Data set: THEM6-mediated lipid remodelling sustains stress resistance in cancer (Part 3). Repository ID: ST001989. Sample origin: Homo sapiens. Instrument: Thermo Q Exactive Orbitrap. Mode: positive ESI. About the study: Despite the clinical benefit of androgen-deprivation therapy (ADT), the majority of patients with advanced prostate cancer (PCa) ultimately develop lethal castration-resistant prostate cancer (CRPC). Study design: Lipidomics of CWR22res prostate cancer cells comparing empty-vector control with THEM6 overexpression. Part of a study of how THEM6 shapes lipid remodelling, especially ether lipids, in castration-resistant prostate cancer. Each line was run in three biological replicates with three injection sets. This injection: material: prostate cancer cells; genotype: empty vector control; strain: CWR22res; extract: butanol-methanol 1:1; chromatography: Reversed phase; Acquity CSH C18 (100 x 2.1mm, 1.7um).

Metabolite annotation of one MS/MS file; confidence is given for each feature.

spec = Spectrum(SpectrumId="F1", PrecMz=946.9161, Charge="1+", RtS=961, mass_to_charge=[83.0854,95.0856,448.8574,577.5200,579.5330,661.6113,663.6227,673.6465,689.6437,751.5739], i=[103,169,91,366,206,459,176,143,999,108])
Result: Tentative composition C61H120NO5+.
Annotated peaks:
83.0854 C6H11+
95.0856 C7H11+
579.5330 C37H71O4+
661.6113 C43H81O4+
673.6465 C45H85O3+
689.6437 C45H85O4+

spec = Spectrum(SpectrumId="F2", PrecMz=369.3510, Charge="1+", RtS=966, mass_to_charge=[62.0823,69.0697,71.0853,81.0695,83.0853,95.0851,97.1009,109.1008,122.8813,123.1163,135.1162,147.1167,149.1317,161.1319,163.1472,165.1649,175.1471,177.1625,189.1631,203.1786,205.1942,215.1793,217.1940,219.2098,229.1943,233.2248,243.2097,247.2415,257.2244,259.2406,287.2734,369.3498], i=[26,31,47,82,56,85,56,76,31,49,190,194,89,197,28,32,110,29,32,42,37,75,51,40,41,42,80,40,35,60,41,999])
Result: Ion formula C27H45+; adduct and structure open. Class: Steroids and steroid derivatives. May be an in-source fragment.
Annotated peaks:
69.0697 C5H9+
71.0853 C5H11+
81.0695 C6H9+
83.0853 C6H11+
95.0851 C7H11+
97.1009 C7H13+
109.1008 C8H13+
123.1163 C9H15+
135.1162 C10H15+
147.1167 C11H15+
149.1317 C11H17+
161.1319 C12H17+
163.1472 C12H19+
175.1471 C13H19+ (C14H26 lost)
177.1625 C13H21+ (C14H24 lost)
189.1631 C14H21+ (C13H24 lost)
203.1786 C15H23+ (C12H22 lost)
205.1942 C15H25+ (C12H20 lost)
215.1793 C16H23+ (C11H22 lost)
217.1940 C16H25+ (C11H20 lost)
219.2098 C16H27+ (C11H18 lost)
229.1943 C17H25+ (C10H20 lost)
233.2248 C17H29+ (C10H16 lost)
243.2097 C18H27+ (C9H18 lost)
247.2415 C18H31+ (C9H14 lost)
259.2406 C19H31+ (C8H14 lost)
287.2734 C21H35+ (C6H10 lost)
369.3498 C27H45+ (precursor)

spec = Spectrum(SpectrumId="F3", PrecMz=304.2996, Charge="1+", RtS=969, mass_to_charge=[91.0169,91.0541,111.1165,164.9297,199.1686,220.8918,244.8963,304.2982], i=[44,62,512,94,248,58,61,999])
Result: Ion formula C21H38N+; adduct and structure open.
Annotated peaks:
91.0541 C7H7+
111.1165 C8H15+ (C13H23N lost)
304.2982 C21H38N+ (precursor)

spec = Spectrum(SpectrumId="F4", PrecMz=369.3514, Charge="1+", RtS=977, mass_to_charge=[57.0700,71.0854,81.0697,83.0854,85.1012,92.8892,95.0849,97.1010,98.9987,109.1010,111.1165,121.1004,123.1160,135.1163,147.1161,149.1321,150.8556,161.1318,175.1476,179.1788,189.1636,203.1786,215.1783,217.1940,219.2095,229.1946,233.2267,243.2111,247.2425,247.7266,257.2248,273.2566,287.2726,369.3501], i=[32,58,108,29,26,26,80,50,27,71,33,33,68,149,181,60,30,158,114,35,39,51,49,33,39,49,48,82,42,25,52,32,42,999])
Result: Ion formula C27H45+; adduct and structure open. Class: Steroids and steroid derivatives.
Annotated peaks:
57.0700 C4H9+
71.0854 C5H11+
81.0697 C6H9+
83.0854 C6H11+
85.1012 C6H13+
95.0849 C7H11+
97.1010 C7H13+
109.1010 C8H13+
111.1165 C8H15+
121.1004 C9H13+
123.1160 C9H15+
135.1163 C10H15+
147.1161 C11H15+
149.1321 C11H17+
161.1318 C12H17+
175.1476 C13H19+ (C14H26 lost)
179.1788 C13H23+ (C14H22 lost)
189.1636 C14H21+ (C13H24 lost)
203.1786 C15H23+ (C12H22 lost)
215.1783 C16H23+ (C11H22 lost)
217.1940 C16H25+ (C11H20 lost)
219.2095 C16H27+ (C11H18 lost)
229.1946 C17H25+ (C10H20 lost)
257.2248 C19H29+ (C8H16 lost)
273.2566 C20H33+ (C7H12 lost)
287.2726 C21H35+ (C6H10 lost)
369.3501 C27H45+ (precursor)

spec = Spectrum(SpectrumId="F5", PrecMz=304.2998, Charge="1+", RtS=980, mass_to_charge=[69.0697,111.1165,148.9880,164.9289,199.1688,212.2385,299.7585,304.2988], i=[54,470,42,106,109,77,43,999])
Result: Ion formula C21H38N+; adduct and structure open.
Annotated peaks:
69.0697 C5H9+
111.1165 C8H15+ (C13H23N lost)
304.2988 C21H38N+ (precursor)

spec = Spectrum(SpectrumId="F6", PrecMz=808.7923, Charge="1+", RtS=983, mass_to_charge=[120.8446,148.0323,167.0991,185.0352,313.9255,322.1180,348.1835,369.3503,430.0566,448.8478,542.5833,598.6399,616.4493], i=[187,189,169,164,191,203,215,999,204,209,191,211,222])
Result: Unknown.

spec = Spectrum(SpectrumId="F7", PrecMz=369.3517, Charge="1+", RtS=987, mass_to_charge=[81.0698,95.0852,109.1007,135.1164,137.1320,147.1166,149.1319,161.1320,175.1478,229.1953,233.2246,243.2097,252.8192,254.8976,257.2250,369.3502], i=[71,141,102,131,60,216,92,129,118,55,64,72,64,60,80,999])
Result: Ion formula C27H45+; adduct and structure open.
Annotated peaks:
81.0698 C6H9+
95.0852 C7H11+
109.1007 C8H13+
135.1164 C10H15+
137.1320 C10H17+
147.1166 C11H15+
149.1319 C11H17+
161.1320 C12H17+
175.1478 C13H19+ (C14H26 lost)
233.2246 C17H29+ (C10H16 lost)
243.2097 C18H27+ (C9H18 lost)
257.2250 C19H29+ (C8H16 lost)
369.3502 C27H45+ (precursor)

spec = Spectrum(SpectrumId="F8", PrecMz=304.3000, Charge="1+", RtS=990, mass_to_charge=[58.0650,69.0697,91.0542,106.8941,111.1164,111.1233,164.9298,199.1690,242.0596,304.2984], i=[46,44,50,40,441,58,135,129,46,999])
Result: Ion formula C21H38N+; adduct and structure open.
Annotated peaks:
58.0650 C3H8N+
69.0697 C5H9+
91.0542 C7H7+
111.1164 C8H15+ (C13H23N lost)
304.2984 C21H38N+ (precursor)

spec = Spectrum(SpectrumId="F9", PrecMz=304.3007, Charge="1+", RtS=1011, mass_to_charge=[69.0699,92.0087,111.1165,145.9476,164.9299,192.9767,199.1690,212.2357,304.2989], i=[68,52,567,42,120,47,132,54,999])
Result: Ion formula C21H38N+; adduct and structure open.
Annotated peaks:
69.0699 C5H9+
111.1165 C8H15+ (C13H23N lost)
212.2357 C14H30N+ (C7H8 lost)
304.2989 C21H38N+ (precursor)

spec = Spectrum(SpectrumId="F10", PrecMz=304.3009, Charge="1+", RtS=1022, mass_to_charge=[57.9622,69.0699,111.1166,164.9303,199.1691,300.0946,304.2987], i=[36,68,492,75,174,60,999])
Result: Ion formula C21H38N+; adduct and structure open.
Annotated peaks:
69.0699 C5H9+
111.1166 C8H15+ (C13H23N lost)
304.2987 C21H38N+ (precursor)

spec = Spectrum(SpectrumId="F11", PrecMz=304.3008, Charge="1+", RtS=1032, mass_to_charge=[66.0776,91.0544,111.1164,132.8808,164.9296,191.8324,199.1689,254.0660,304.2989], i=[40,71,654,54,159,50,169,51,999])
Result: Ion formula C21H38N+; adduct and structure open.
Annotated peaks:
91.0544 C7H7+
111.1164 C8H15+ (C13H23N lost)
304.2989 C21H38N+ (precursor)

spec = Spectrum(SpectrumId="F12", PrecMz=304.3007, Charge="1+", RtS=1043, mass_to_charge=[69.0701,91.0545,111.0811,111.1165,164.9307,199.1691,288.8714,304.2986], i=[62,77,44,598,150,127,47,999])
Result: Ion formula C21H38N+; adduct and structure open.
Annotated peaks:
69.0701 C5H9+
91.0545 C7H7+
111.1165 C8H15+ (C13H23N lost)
304.2986 C21H38N+ (precursor)

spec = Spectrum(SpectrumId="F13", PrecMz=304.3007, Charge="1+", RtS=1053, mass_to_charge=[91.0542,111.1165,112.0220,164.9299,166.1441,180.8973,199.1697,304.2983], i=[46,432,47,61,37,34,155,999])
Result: Ion formula C21H38N+; adduct and structure open.
Annotated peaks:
91.0542 C7H7+
111.1165 C8H15+ (C13H23N lost)
304.2983 C21H38N+ (precursor)

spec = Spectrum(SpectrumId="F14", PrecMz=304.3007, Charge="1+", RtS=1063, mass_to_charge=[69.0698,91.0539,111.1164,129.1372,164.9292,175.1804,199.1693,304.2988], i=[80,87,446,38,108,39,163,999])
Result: Ion formula C21H38N+; adduct and structure open.
Annotated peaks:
69.0698 C5H9+
91.0539 C7H7+
111.1164 C8H15+ (C13H23N lost)
304.2988 C21H38N+ (precursor)

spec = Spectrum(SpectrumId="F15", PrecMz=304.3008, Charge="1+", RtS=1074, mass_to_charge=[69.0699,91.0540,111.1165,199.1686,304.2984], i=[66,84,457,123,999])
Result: Ion formula C21H38N+; adduct and structure open.
Annotated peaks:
69.0699 C5H9+
91.0540 C7H7+
111.1165 C8H15+ (C13H23N lost)
304.2984 C21H38N+ (precursor)
